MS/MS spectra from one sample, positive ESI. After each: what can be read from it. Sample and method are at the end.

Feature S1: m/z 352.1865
strong (>30%): 72.081 [C4H10N+] 143.118 [C7H15N2O+] 171.113 [C8H15N2O2+ loss of C9H11NO3] 182.081 [C9H12NO3+ loss of C8H14N2O2]
medium (5-30%): 70.065 [C4H8N+] 84.044 [C4H6NO+] 84.081 [C5H10N+] 86.097 [C5H12N+] 136.076 [C8H10NO+] 165.055 [C9H9O3+ loss of C8H17N3O2]
What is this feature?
Ion C17H26N3O5+, likely [M+H]+ of C17H25N3O5; structure open. (p = 0.96). tR 1.2 min.
Chance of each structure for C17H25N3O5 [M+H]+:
- 51% Ala-Val-Tyr, CC(N)C(=O)NC(C(=O)NC(Cc1ccc(O)cc1)C(=O)O)C(C)C
- 10% Val-Ala-Tyr, CC(NC(=O)C(N)C(C)C)C(=O)NC(Cc1ccc(O)cc1)C(=O)O
- 8% Gly-Leu-Tyr, CC(C)CC(NC(=O)CN)C(=O)NC(Cc1ccc(O)cc1)C(=O)O
- 31% none of these

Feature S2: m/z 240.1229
strong (>30%): 89.060 [C4H9O2+ loss of C8H9NO2] 140.071 [C7H10NO2+ loss of C5H8O2] 240.123 [C12H18NO4+ precursor]
medium (5-30%): 55.055 [C4H7+ loss of C8H11NO4] 84.081 [C5H10N+ loss of C7H8O4] 101.060 [C5H9O2+ loss of C7H9NO2] 133.086 [C6H13O3+ loss of C6H5NO] 176.107 [C11H14NO+ loss of CH2O2 + H2O] 195.123 221.128
Annotation?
The ion is C12H18NO4+. (p = 0.91). tR 1.0 min.

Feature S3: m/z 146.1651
strong (>30%): 72.081 [C4H10N+ loss of C3H10N2]
medium (5-30%): 58.066 [C3H8N+ loss of C4H12N2] 75.092 [C3H11N2+ loss of C4H9N] 112.112 122.019 129.139 [C7H17N2+ loss of NH3] 146.165 [C7H20N3+ precursor]
weak (<5%): 84.081 123.964 124.015
Best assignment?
spermidine, C7H19N3, [M+H]+, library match (level 2). SMILES NCCCCNCCCN Isomers are not excluded. tR 1.3 min.

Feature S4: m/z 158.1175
strong (>30%): 140.107 [C8H14NO+ loss of H2O] 158.118 [C8H16NO2+ precursor]
medium (5-30%): 55.935 97.008 106.992 112.112 [C7H14N+ loss of CH2O2] 125.003 128.951 141.110 146.961
Which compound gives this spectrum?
The ion is C8H16NO2+. (p = 1.00). tR 0.9 min.

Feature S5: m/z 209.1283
strong (>30%): 209.129 [C11H17N2O2+ precursor]
medium (5-30%): 84.960 96.044 [C5H6NO+ loss of C6H11NO] 109.076 [C6H9N2+ loss of C5H8O2] 147.092 [C9H11N2+ loss of C2H6O2] 191.118 [C11H15N2O+ loss of H2O]
weak (<5%): 55.055 [C4H7+ loss of C7H10N2O2] 59.050 [C3H7O+ loss of C8H10N2O] 149.060 [C9H9O2+ loss of C2H8N2] 149.107 [C9H13N2+ loss of C2H4O2]
Annotation?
The ion is C11H17N2O2+. (p = 0.94). tR 1.1 min.

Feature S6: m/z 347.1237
strong (>30%): 167.081 [C8H11N2O2+ loss of C9H8O4] 273.123 [C15H17N2O3+ loss of C2H2O3]
medium (5-30%): 84.081 [C5H10N+] 136.076 [C8H10NO+] 163.039 [C9H7O3+ loss of C8H12N2O3] 216.066 [C12H10NO3+ loss of C5H9NO3] 256.096 [C15H14NO3+ loss of C2H5NO3] 285.135 301.118 [C16H17N2O4+ loss of CH2O2] 347.124 [C17H19N2O6+ precursor]
Annotation?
Ion C17H19N2O6+, likely [M+H]+ of C17H18N2O6; structure open. (p = 0.93). tR 0.9 min.

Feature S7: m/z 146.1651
strong (>30%): 72.081 [C4H10N+ loss of C3H10N2]
medium (5-30%): 58.066 [C3H8N+ loss of C4H12N2] 75.092 [C3H11N2+ loss of C4H9N] 86.096 112.112 129.139 [C7H17N2+ loss of NH3] 146.165 [C7H20N3+ precursor]
weak (<5%): 73.084 84.081 122.019
What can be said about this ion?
Neutral formula C7H19N3 ([M+H]+); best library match spermidine, SMILES NCCCCNCCCN. Stereochemistry is not determined. tR 0.7 min.

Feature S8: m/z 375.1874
strong (>30%): 84.044 [C4H6NO+] 86.096 [C5H12N+] 87.055 [C3H7N2O+] 102.055 [C4H8NO2+] 132.102 [C6H14NO2+] 181.061 [C8H9N2O3+ loss of C7H18N2O4] 199.071 [C8H11N2O4+ loss of C7H16N2O3] 216.098 [C8H14N3O4+ loss of C7H13NO3] 226.082 [C9H12N3O4+ loss of C6H15NO3] 244.093 [C9H14N3O5+ loss of C6H13NO2]
What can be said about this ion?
Ion C15H27N4O7+, likely [M+H]+ of C15H26N4O7; structure open. (p = 0.97). tR 0.8 min.
Chance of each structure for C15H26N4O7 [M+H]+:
- 9% Asn-Glu-Ile, CCC(C)C(NC(=O)C(CCC(=O)O)NC(=O)C(N)CC(N)=O)C(=O)O
- 6% Asn-Glu-Leu, CC(C)CC(NC(=O)C(CCC(=O)O)NC(=O)C(N)CC(N)=O)C(=O)O
- 85% none of these

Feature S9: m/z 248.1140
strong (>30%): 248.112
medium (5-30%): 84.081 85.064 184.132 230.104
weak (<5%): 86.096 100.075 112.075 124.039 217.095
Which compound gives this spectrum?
Unassigned. tR 0.8 min.

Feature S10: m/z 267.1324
strong (>30%): 74.060 [C3H8NO+ loss of C10H11NO3] 120.081 [C8H10N+ loss of C5H9NO4] 166.086 [C9H12NO2+ loss of C4H7NO2] 267.134 [C13H19N2O4+ precursor]
medium (5-30%): 72.081 [C4H10N+ loss of C9H9NO4] 84.081 [C5H10N+ loss of C8H9NO4] 86.096 [C5H12N+ loss of C8H7NO4] 96.045 [C5H6NO+ loss of C8H13NO3] 167.081 167.116
What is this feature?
Formula C13H18N2O4, ion [M+H]+. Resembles H-Thr-Phe-OH (c1ccccc1CC(NC(=O)C(N)C(C)O)C(=O)O) but not peak for peak; possibly an isomer. tR 0.9 min.

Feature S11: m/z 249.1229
strong (>30%): 231.113 [C13H15N2O2+ loss of H2O] 249.123 [C13H17N2O3+ precursor]
medium (5-30%): 84.081 [C5H10N+ loss of C8H7NO3] 86.097 [C5H12N+ loss of C8H5NO3] 131.061 [C8H7N2+ loss of C5H10O3] 137.060 [C8H9O2+ loss of C5H8N2O] 204.102 [C12H14NO2+ loss of CH3NO] 232.098 [C13H14NO3+ loss of NH3] 232.117
weak (<5%): 129.102 [C6H13N2O+ loss of C7H4O2]
What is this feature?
The ion is C13H17N2O3+. (p = 0.97). tR 1.1 min.

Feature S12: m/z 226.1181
strong (>30%): 208.108 [C10H14N3O2+ loss of H2O] 226.120 [C10H16N3O3+ precursor]
medium (5-30%): 87.044 [C4H7O2+ loss of C6H9N3O] 126.055 [C6H8NO2+ loss of C4H8N2O] 140.082 [C6H10N3O+ loss of C4H6O2] 209.112
weak (<5%): 58.066 84.081 184.970 190.098
Which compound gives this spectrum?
Ion C10H16N3O3+, likely [M+H]+ of C10H15N3O3; structure open. (p = 0.98). tR 1.0 min.
Chance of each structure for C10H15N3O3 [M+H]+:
- 7% O=C(O)CCCn1nc2n(c1=O)CCCC2
- 7% 4-[(4-methoxy-6-methylpyrimidin-2-yl)amino]butanoic acid, COc1cc(C)nc(NCCCC(=O)O)n1
- 86% none of these

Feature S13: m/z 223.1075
strong (>30%): 120.081 [C8H10N+ loss of C3H5NO3] 166.086 [C9H12NO2+ loss of C2H3NO]
medium (5-30%): 58.066 [C3H8N+ loss of C8H7NO3] 119.049 [C8H7O+ loss of C3H8N2O2] 122.060 155.975 177.102 [C10H13N2O+ loss of CH2O2] 177.957 178.122 200.972
What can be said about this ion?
[M+H]+ of C11H14N2O3. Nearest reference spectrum Glycyl-L-phenylalanine, NCC(=O)NC(Cc1ccccc1)C(=O)O; the fit is partial, so an isomer is as likely. tR 0.8 min.

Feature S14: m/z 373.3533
strong (>30%): 187.180 [C10H23N2O+ loss of C10H22N2O]
medium (5-30%): 70.065 [C4H8N+] 72.081 [C4H10N+] 84.081 [C5H10N+] 86.096 [C5H12N+] 129.102 [C6H13N2O+] 170.154 [C10H20NO+] 188.184
weak (<5%): 60.056 84.045
Which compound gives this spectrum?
The ion is C20H45N4O2+. (p = 0.99). tR 1.0 min.

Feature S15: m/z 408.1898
strong (>30%): 89.060 [C4H9O2+] 133.086 [C6H13O3+] 153.022 [C4H9O4S+] 391.164 [C14H31O10S+ loss of NH3]
medium (5-30%): 84.081 86.097 108.996 [C2H5O3S+] 171.032 [C4H11O5S+] 197.047 [C6H13O5S+] 241.074
Which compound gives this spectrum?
Ion C14H34NO10S+, likely [M+NH4]+ of C14H30O10S; structure open. (p = 0.92). tR 1.1 min.
Chance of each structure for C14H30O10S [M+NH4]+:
- 19% O=S(=O)(O)CCOCCOCCOCCOCCOCCOCCO (in silico)
- 81% none of these

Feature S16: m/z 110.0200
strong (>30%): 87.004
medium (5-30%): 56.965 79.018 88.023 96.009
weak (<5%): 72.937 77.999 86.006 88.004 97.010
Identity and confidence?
No confident match or formula. tR 0.7 min.

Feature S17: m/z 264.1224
strong (>30%): 264.123 [C14H18NO4+ precursor]
medium (5-30%): 70.065 [C4H8N+ loss of C10H10O4] 84.081 [C5H10N+ loss of C9H8O4] 86.097 [C5H12N+ loss of C9H6O4] 120.082 [C8H10N+ loss of C6H8O4] 149.096 [C10H13O+ loss of C4H5NO3] 160.113 [C11H14N+ loss of C3H4O4] 165.102
weak (<5%): 72.081 [C4H10N+ loss of C10H8O4] 240.911
Which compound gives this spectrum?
The ion is C14H18NO4+. (p = 0.97). tR 0.9 min.

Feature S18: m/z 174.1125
strong (>30%): 156.102 [C8H14NO2+ loss of H2O]
medium (5-30%): 57.070 [C4H9+ loss of C4H7NO3] 85.065 [C5H9O+ loss of C3H7NO2] 90.055 [C3H8NO2+ loss of C5H8O] 95.086 [C7H11+ loss of CH5NO3] 114.091 [C6H12NO+ loss of C2H4O2] 122.019 146.060 150.014 151.938
Which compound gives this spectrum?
Ion C8H16NO3+, likely [M+H]+ of C8H15NO3; structure open. (p = 0.79). tR 1.2 min.

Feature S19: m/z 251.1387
strong (>30%): 80.050 [C5H6N+ loss of C8H13NO3] 149.096 [C10H13O+ loss of C3H6N2O2] 251.139 [C13H19N2O3+ precursor]
medium (5-30%): 60.056 69.070 [C5H9+ loss of C8H10N2O3] 72.081 [C4H10N+ loss of C9H9NO3] 84.081 [C5H10N+ loss of C8H9NO3] 86.096 [C5H12N+ loss of C8H7NO3] 88.039 [C3H6NO2+ loss of C10H13NO] 102.055 [C4H8NO2+ loss of C9H11NO]
Which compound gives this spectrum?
Tentative composition C13H19N2O3+. (p = 0.88). tR 0.7 min.

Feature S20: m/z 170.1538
strong (>30%): 69.070 [C5H9+ loss of C5H11NO] 72.045 [C3H6NO+ loss of C7H14] 85.065 [C5H9O+ loss of C5H11N] 86.096 [C5H12N+ loss of C5H8O] 89.071 125.060 152.068 170.154 [C10H20NO+ precursor]
medium (5-30%): 88.952 153.091
Best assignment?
The ion is C10H20NO+. (p = 0.96). tR 1.0 min.

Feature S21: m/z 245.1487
strong (>30%): 70.065 [C4H8N+ loss of C7H13NO4] 72.081 [C4H10N+ loss of C7H11NO4] 86.096 [C5H12N+ loss of C6H9NO4] 128.107 [C7H14NO+ loss of C4H7NO3] 185.128 [C9H17N2O2+ loss of C2H4O2] 227.139 [C11H19N2O3+ loss of H2O]
medium (5-30%): 84.081 [C5H10N+ loss of C6H11NO4] 120.081 [C8H10N+ loss of C3H11NO4] 129.102 [C6H13N2O+ loss of C5H8O3] 228.068
Annotation?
Ion C11H21N2O4+, likely [M+H]+ of C11H20N2O4; structure open. Class: Fatty Acyls. (p = 0.94). tR 0.8 min.
Chance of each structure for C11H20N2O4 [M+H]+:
- 22% CC(=O)NCCCCCNC(=O)CCC(=O)O (in silico)
- 78% none of these

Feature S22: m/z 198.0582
strong (>30%): 132.044 [C8H6NO+ loss of CH6OS]
medium (5-30%): 106.065 [C7H8N+ loss of C2H4O2S] 150.055 [C8H8NO2+ loss of CH4S] 180.048 [C9H10NOS+ loss of H2O] 198.058 [C9H12NO2S+ precursor]
weak (<5%): 125.003 133.048 174.985 179.081 181.051
Best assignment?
Tentative composition C9H12NO2S+. (p = 0.60). tR 0.7 min.

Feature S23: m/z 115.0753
strong (>30%): 69.070 [C5H9+ loss of CH2O2]
medium (5-30%): 73.065 [C4H9O+ loss of C2H2O] 97.065 [C6H9O+ loss of H2O] 115.075 [C6H11O2+ precursor]
weak (<5%): 55.055 56.965 70.065 70.073 71.029 72.937
Best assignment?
Ion C6H11O2+, likely [M+H]+ of C6H10O2; structure open. (p = 0.98). tR 1.0 min.
Chance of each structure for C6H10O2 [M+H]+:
- 31% Caprolactone, O=C1CCCCCO1
- 5% 5-Hexanolide, CC1CCCC(=O)O1
- 4% Gamma-Caprolactone, CCC1CCC(=O)O1
- 60% none of these

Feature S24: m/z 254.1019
strong (>30%): 84.081 [C5H10N+ loss of C7H6O5] 86.097 [C5H12N+ loss of C7H4O5] 136.075 [C8H10NO+ loss of C4H6O4] 140.034 [C6H6NO3+ loss of C6H10O2] 154.050 [C7H8NO3+ loss of C5H8O2] 213.923 254.102 [C12H16NO5+ precursor]
medium (5-30%): 129.102 227.175 235.144
What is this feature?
Ion C12H16NO5+, likely [M+H]+ of C12H15NO5; structure open. (p = 0.82). tR 1.0 min.

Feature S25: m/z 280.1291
strong (>30%): 72.081 [C4H10N+] 84.081 [C5H10N+ loss of C8H8N2O4] 86.096 [C5H12N+ loss of C8H6N2O4] 87.055 [C3H7N2O+ loss of C10H11NO3] 120.081 [C8H10N+ loss of C5H8N2O4] 129.103 149.024 [C8H5O3+ loss of C5H13N3O] 175.087 [C10H11N2O+ loss of C3H7NO3] 200.071 [C12H10NO2+ loss of CH8N2O2] 246.076
Which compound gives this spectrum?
Tentative: asparaginyl-phenylalanine (C13H17N3O4, [M+H]+), OC(=O)C(Cc1ccccc1)NC(=O)C(N)CC(N)=O, or a close isomer. tR 0.8 min.

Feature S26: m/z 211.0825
strong (>30%): 154.061 [C6H8N3O2+ loss of C2H3NO] 211.083 [C8H11N4O3+ precursor]
medium (5-30%): 96.044 [C5H6NO+ loss of C3H5N3O2] 126.066 [C5H8N3O+ loss of C3H3NO2]
weak (<5%): 80.948 84.081 [C5H10N+ loss of C3HN3O3] 86.096 129.102 194.090 196.059
Identity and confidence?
Ion C8H11N4O3+, likely [M+H]+ of C8H10N4O3; structure open. (p = 0.93). tR 1.2 min.
Chance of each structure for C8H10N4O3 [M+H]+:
- 40% 1,3,7-trimethyluric acid, Cn1c(=O)c2c(nc(O)n2C)n(C)c1=O
- 12% 1,7,9-trimethyl-3H-purine-2,6,8-trione, Cn1c(=O)[nH]c2c(c1=O)n(C)c(=O)n2C
- 10% 1,3,9-trimethyluric acid, Cn1c(=O)c2[nH]c(=O)n(C)c2n(C)c1=O
- 38% none of these

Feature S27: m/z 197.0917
strong (>30%): 111.055 [C5H7N2O+ loss of C4H6O2] 136.076 [C8H10NO+ loss of CH3NO2] 151.086 [C8H11N2O+ loss of CH2O2] 174.985 179.082 [C9H11N2O2+ loss of H2O] 180.066 [C9H10NO3+ loss of NH3] 197.092 [C9H13N2O3+ precursor]
medium (5-30%): 84.081 [C5H10N+ loss of C4H3NO3] 87.044 [C4H7O2+ loss of C5H6N2O] 154.086 [C8H12NO2+ loss of HNCO]
Best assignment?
The ion is C9H13N2O3+. (p = 0.93). tR 0.8 min.

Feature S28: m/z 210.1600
strong (>30%): 109.076 [C6H9N2+ loss of C5H11NO] 126.103 [C6H12N3+ loss of C5H8O] 210.160 [C11H20N3O+ precursor]
medium (5-30%): 192.150 [C11H18N3+ loss of H2O] 194.089
weak (<5%): 87.044 110.079 124.076 [C7H10NO+ loss of C4H10N2] 137.060 192.101
Identity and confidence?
Ion C11H20N3O+, likely [M+H]+ of C11H19N3O; structure open. Class: Fatty Acyls. (p = 0.98). tR 0.8 min.

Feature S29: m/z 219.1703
strong (>30%): 100.076 [C5H10NO+ loss of C5H13NO2]
medium (5-30%): 172.953 174.112 [C8H16NO3+ loss of C2H7N]
weak (<5%): 95.085 101.079 118.086 156.102 186.149 190.964 200.163
Which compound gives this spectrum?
The ion is C10H23N2O3+. (p = 0.99). tR 0.8 min.

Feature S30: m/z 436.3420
strong (>30%): 149.023 [C8H5O3+]
medium (5-30%): 57.070 [C4H9+] 70.065 71.086 [C5H11+] 84.081 86.097 110.071 129.102 156.077 167.034 [C8H7O4+]
Annotation?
Ion C26H46NO4+, likely [M+NH4]+ of C26H42O4; structure open. (p = 0.99). tR 0.7 min.

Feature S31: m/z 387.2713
strong (>30%): 70.065 [C4H8N+] 387.271 [C17H35N6O4+ precursor]
medium (5-30%): 60.056 72.081 [C4H10N+] 84.081 [C5H10N+] 86.096 [C5H12N+] 112.087 [C5H10N3+] 211.156 [C10H19N4O+ loss of C7H16N2O3] 274.187 [C11H24N5O3+ loss of C6H11NO] 370.245 [C17H32N5O4+ loss of NH3]
Annotation?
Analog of 2-(2-amino-5-carbamimidamidopentanamido)-3-methylpentanoic acid (CCC(C)C(NC(=O)C(N)CCCN=C(N)N)C(=O)O); mass difference +99.0684, +C5H9NO. Likely C17H34N6O4, observed as [M+H]+. Treat the relationship as a lead only. tR 0.7 min.

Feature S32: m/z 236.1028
strong (>30%): 218.093 [C11H12N3O2+ loss of H2O] 236.103 [C11H14N3O3+ precursor]
medium (5-30%): 120.081 [C8H10N+ loss of C3H4N2O3] 150.066 [C7H8N3O+ loss of C4H6O2] 166.086 [C9H12NO2+ loss of C2H2N2O] 219.096
weak (<5%): 87.044 [C4H7O2+ loss of C7H7N3O] 142.050 [C6H8NO3+ loss of C5H6N2] 190.098 213.923
Which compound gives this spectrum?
Ion C11H14N3O3+, likely [M+H]+ of C11H13N3O3; structure open. (p = 0.97). tR 0.9 min.
Chance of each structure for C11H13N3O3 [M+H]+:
- 49% 4-[(2-oxo-1,3-dihydrobenzimidazol-5-yl)amino]butanoic acid, O=C(O)CCCNc1ccc2[nH]c(=O)[nH]c2c1
- 51% none of these

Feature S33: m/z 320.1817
strong (>30%): 84.081 [C5H10N+] 86.097 [C5H12N+] 116.071 [C5H10NO2+] 143.082 [C6H11N2O2+ loss of C7H15NO4] 161.092 [C6H13N2O3+ loss of C7H13NO3] 189.087 [C7H13N2O4+ loss of C6H13NO2]
medium (5-30%): 72.081 [C4H10N+] 74.060 [C3H8NO+] 98.060 [C5H8NO+] 132.102 [C6H14NO2+ loss of C7H12N2O4]
Annotation?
Ion C13H26N3O6+, likely [M+H]+ of C13H25N3O6; structure open. (p = 0.97). tR 0.7 min.
Chance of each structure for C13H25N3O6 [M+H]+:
- 10% Ser-Thr-Ile, CCC(C)C(NC(=O)C(NC(=O)C(N)CO)C(C)O)C(=O)O
- 10% Ser-Thr-Leu, CC(C)CC(NC(=O)C(NC(=O)C(N)CO)C(C)O)C(=O)O
- 80% none of these

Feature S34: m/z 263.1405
strong (>30%): 86.096 [C5H12N+ loss of C6H11NO3S] 263.139 [C11H23N2O3S+ precursor]
medium (5-30%): 72.081 [C4H10N+ loss of C7H13NO3S] 84.081 [C5H10N+ loss of C6H13NO3S] 150.058 [C5H12NO2S+ loss of C6H11NO]
weak (<5%): 69.070 [C5H9+ loss of C6H14N2O3S] 70.065 [C4H8N+ loss of C7H15NO3S] 129.102 163.087 164.108
Which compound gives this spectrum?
[M+H]+, C11H22N2O3S, C(CSC)C(NC(=O)C(N)C(C)CC)C(=O)O, H-Ile-Met-OH [level 2] The spectrum does not separate it from Leu-met (CSCCC(NC(=O)C(N)CC(C)C)C(=O)O). tR 0.9 min.

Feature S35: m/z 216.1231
strong (>30%): 156.102 [C8H14NO2+ loss of C2H4O2] 174.112 [C8H16NO3+ loss of C2H2O]
medium (5-30%): 86.097 [C5H12N+ loss of C5H6O4] 101.060 [C5H9O2+ loss of C5H9NO2] 110.071 216.123 [C10H18NO4+ precursor]
weak (<5%): 74.060 [C3H8NO+ loss of C7H10O3] 100.076 101.071 200.128
What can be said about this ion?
Ion C10H18NO4+, likely [M+H]+ of C10H17NO4; structure open. (p = 0.83). tR 1.0 min.

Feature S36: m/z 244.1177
strong (>30%): 70.065 [C4H8N+ loss of C7H10O5] 72.081 [C4H10N+ loss of C7H8O5] 84.081 [C5H10N+ loss of C6H8O5] 86.096 [C5H12N+ loss of C6H6O5] 101.059 [C5H9O2+ loss of C6H9NO3] 129.102 198.112 [C10H16NO3+ loss of CH2O2] 226.108 [C11H16NO4+ loss of H2O] 244.118 [C11H18NO5+ precursor]
medium (5-30%): 202.108 [C9H16NO4+ loss of C2H2O]
Best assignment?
Ion C11H18NO5+, likely [M+H]+ of C11H17NO5; structure open. (p = 0.88). tR 1.0 min.
Chance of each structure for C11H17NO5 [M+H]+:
- 11% CC(C)C(NC(=O)CC=CCC(=O)O)C(=O)O (in silico)
- 89% none of these

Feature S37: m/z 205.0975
strong (>30%): 146.060 [C9H8NO+ loss of C2H5NO] 188.071 [C11H10NO2+ loss of NH3]
medium (5-30%): 118.065 [C8H8N+ loss of C3H5NO2] 120.081 144.081 [C10H10N+ loss of CH3NO2] 159.091 [C10H11N2+ loss of CH2O2] 189.074
weak (<5%): 132.081 [C9H10N+ loss of C2H3NO2] 163.940 205.098 [C11H13N2O2+ precursor]
Annotation?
[M+H]+, C11H12N2O2, NC(Cc1c[nH]c2ccccc12)C(=O)O, Tryptophan [level 2] Could also be O=C(O)CNCc1c[nH]c2ccccc12. tR 0.8 min.

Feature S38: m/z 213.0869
strong (>30%): 88.076 [C4H10NO+ loss of C5H3NO3] 178.050 [C9H8NO3+ loss of H2O + NH3]
medium (5-30%): 84.081 [C5H10N+ loss of C4H3NO4] 86.096 112.095 149.940 167.070 168.102 196.060 [C9H10NO4+ loss of NH3] 196.096
What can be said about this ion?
The ion is C9H13N2O4+. (p = 0.96). tR 1.0 min.

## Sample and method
Source: Homo sapiens
Acquired on: Q Exactive
Method: C18 RP UHPLC positive, Q Exactive
Material: stool
Treatment: stored in buffer
Data set: Neurogerm Core buffer-stored samples.
Keywords: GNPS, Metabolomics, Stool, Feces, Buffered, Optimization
